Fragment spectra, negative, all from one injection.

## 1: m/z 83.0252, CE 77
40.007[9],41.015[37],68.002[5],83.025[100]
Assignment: C3H3N2O-; most likely C3H4N2O as [M-H]-. No structure assigned. Confidence 0.99. Retention time: 14.6 min.
Annotated peaks: 68.002 C2N2O-•; 83.025 precursor
Chance of each structure for C3H4N2O [M-H]-: N-cyanoacetamide, CC(=O)NC#N 43%; none of these 57%

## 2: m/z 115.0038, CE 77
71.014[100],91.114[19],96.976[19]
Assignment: C4H3O4-; most likely C4H4O4 as [M-H]-. No structure assigned. Confidence 0.98. Retention time: 14.7 min.
Annotated peaks: 71.014 C3H3O2- (CO2 lost)
Chance of each structure for C4H4O4 [M-H]-: Fumaric acid, O=C(O)C=CC(=O)O 41%; 2-methyl-3-oxooxirane-2-carboxylic acid, CC1(C(=O)O)OC1=O 6%; 3-hydroxy-4-oxobut-2-enoic acid, O=CC(O)=CC(=O)O 6%; none of these 47%

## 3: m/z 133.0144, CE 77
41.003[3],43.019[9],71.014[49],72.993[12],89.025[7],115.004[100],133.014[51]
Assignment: Putatively Malic acid (C4H6O5, [M-H]-): OC(CC(=O)O)C(=O)O. Retention time: 14.7 min.
Annotated peaks: 41.003 C2HO- (C2H4O4 lost); 43.019 C2H3O- (C2H2O4 lost); 71.014 C3H3O2- (CH2O3 lost); 72.993 C2HO3- (C2H4O2 lost); 89.025 C3H5O3- (CO2 lost); 115.004 C4H3O4- (H2O lost); 133.014 precursor

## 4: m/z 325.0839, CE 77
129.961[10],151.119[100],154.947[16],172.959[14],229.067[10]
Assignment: Unassigned. Retention time: 14.7 min.

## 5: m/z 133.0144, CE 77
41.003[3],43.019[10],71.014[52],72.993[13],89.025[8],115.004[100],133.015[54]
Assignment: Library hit: Malic acid; C4H6O5; [M-H]-; O=C(O)CC(O)C(=O)O. Retention time: 14.6 min.
Annotated peaks: 41.003 C2HO- (C2H4O4 lost); 43.019 C2H3O- (C2H2O4 lost); 71.014 C3H3O2- (CH2O3 lost); 72.993 C2HO3- (C2H4O2 lost); 89.025 C3H5O3- (CO2 lost); 115.004 C4H3O4- (H2O lost); 133.015 precursor

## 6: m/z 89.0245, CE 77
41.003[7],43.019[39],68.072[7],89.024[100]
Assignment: Composition C3H5O3-; not identified further. Confidence 1.00. Retention time: 14.7 min.
Annotated peaks: 41.003 C2HO- (CH4O2 lost); 43.019 C2H3O- (CH2O2 lost); 89.024 precursor

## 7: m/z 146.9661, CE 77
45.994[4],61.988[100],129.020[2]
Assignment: No confident match or formula. Retention time: 14.7 min.

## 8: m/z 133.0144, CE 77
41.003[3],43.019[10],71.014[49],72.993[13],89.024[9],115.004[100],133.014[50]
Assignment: C4H6O5, seen as [M-H]-. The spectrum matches Malic acid, O=C(O)CC(O)C(=O)O (MSI level 2). Retention time: 14.7 min.
Annotated peaks: 41.003 C2HO- (C2H4O4 lost); 43.019 C2H3O- (C2H2O4 lost); 71.014 C3H3O2- (CH2O3 lost); 72.993 C2HO3- (C2H4O2 lost); 89.024 C3H5O3- (CO2 lost); 115.004 C4H3O4- (H2O lost); 133.014 precursor

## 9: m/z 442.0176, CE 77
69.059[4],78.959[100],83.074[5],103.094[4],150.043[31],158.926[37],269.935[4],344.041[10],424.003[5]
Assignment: Putatively Guanosine diphosphate (C10H15N5O11P2, [M-H]-): Nc1nc(=O)c2ncn(C3OC(COP(=O)(O)OP(=O)(O)O)C(O)C3O)c2[nH]1. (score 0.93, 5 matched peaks). Retention time: 14.7 min.
Annotated peaks: 78.959 O3P- metaphosphate; 150.043 C5H4N5O- from *n1cnc2c(=O)nc(N)[nH]c21; 344.041 C10H11N5O7P- from *P(=O)(O)OCC1OC(n2cnc3c(=O)nc(N)[nH]c32)C(O)C1O

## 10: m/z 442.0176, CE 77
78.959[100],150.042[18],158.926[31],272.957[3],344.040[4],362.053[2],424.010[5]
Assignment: [M-H]-, C10H15N5O11P2, Nc1nc(=O)c2ncn(C3OC(COP(=O)(O)OP(=O)(O)O)C(O)C3O)c2[nH]1, Guanosine diphosphate [level 2]. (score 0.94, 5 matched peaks). Retention time: 14.7 min.
Annotated peaks: 78.959 O3P- metaphosphate; 150.042 C5H4N5O- from *n1cnc2c(=O)nc(N)[nH]c21; 344.040 C10H11N5O7P- from *P(=O)(O)OCC1OC(n2cnc3c(=O)nc(N)[nH]c32)C(O)C1O

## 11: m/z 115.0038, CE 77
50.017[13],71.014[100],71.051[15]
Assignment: C4H3O4-; most likely C4H4O4 as [M-H]-. No structure assigned. Confidence 0.95. Retention time: 14.7 min.
Annotated peaks: 71.014 C3H3O2- (CO2 lost)
Chance of each structure for C4H4O4 [M-H]-: Fumaric acid, O=C(O)C=CC(=O)O 41%; 2-oxooxetane-3-carboxylic acid, O=C(O)C1COC1=O 12%; 3-hydroxy-4-oxobut-2-enoic acid, O=CC(O)=CC(=O)O 7%; none of these 40%

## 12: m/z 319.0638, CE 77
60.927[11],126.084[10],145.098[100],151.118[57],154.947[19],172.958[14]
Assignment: Not annotated. Retention time: 14.7 min.

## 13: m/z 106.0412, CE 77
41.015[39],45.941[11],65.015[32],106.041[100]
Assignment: C5H4N3-; most likely C5H5N3 as [M-H]-. No structure assigned. Confidence 0.90. Retention time: 14.6 min.
Annotated peaks: 65.015 C3HN2- (C2H3N lost); 106.041 precursor

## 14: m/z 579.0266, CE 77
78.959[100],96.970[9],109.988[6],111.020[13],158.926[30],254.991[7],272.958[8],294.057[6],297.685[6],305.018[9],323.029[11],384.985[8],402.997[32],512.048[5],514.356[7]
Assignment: Level 2: Uridine 5'-diphosphoglucuronic acid | C15H22N2O18P2 | [M-H]- | O=C(O)C1OC(OP(=O)(O)OP(=O)(O)OCC2OC(n3ccc(O)nc3=O)C(O)C2O)C(O)C(O)C1O No standard was run, so an isomer is possible. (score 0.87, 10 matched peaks). Retention time: 14.8 min.
Annotated peaks: 78.959 O3P-; 96.970 H2O4P-; 111.020 C4H3N2O2-; 254.991 C6H8O9P-; 305.018 C9H10N2O8P-; 323.029 C9H12N2O9P-; 384.985 C9H11N2O11P2-

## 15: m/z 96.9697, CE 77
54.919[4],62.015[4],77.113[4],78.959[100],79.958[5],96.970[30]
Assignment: Composition H2O4P-; not identified further. May be an in-source fragment. Confidence 0.98. Retention time: 14.7 min.
Annotated peaks: 78.959 O3P- (H2O lost); 96.970 precursor

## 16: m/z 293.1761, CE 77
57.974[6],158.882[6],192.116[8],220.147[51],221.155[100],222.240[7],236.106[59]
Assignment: Precursor ion composition C17H25O4-; no structure assigned. Retention time: 14.6 min.
Annotated peaks: 220.147 C14H20O2-•; 221.155 C14H21O2- (C3H4O2 lost); 236.106 C13H16O4-•

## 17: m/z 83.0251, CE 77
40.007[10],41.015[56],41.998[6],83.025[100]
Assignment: C3H3N2O-; most likely C3H4N2O as [M-H]-. No structure assigned. Confidence 0.98. Retention time: 14.7 min.
Annotated peaks: 41.998 CNO- (C2H3N lost); 83.025 precursor
Chance of each structure for C3H4N2O [M-H]-: N-cyanoacetamide, CC(=O)NC#N 32%; none of these 68%

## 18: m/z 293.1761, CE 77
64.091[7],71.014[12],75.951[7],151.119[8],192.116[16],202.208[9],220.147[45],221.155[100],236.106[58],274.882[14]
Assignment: Unknown. Retention time: 14.8 min.

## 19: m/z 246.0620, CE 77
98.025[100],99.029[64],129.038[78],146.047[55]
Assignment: Composition C9H12NO7-; not identified further. Class: Carboxylic acids and derivatives. Confidence 0.94. Retention time: 14.6 min.
Annotated peaks: 98.025 C4H4NO2-; 146.047 C5H8NO4-
Chance of each structure for C9H13NO7 [M-H]-: N(2)-Succinylglutamate, O=C(O)CCC(=O)NC(CCC(=O)O)C(=O)O 28%; 2-[(4-methoxy-4-oxobutanoyl)amino]butanedioic acid, COC(=O)CCC(=O)NC(CC(=O)O)C(=O)O 4%; none of these 68%

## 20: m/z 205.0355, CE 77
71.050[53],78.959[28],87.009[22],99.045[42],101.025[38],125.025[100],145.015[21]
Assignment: Composition C7H9O7-; not identified further. Confidence 1.00. Retention time: 14.6 min.
Annotated peaks: 71.050 C4H7O-; 87.009 C3H3O3-; 99.045 C5H7O2-; 101.025 C4H5O3-; 125.025 C6H5O3- (CH4O4 lost); 145.015 C5H5O5- (C2H4O2 lost)

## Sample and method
Sample origin: Escherichia coli
Acquired on: Thermo Orbitrap Exploris 240
Material: bacterial cell pellet
Time: 0 h
Dose: 4x MIC
Strain: clinical isolate
Data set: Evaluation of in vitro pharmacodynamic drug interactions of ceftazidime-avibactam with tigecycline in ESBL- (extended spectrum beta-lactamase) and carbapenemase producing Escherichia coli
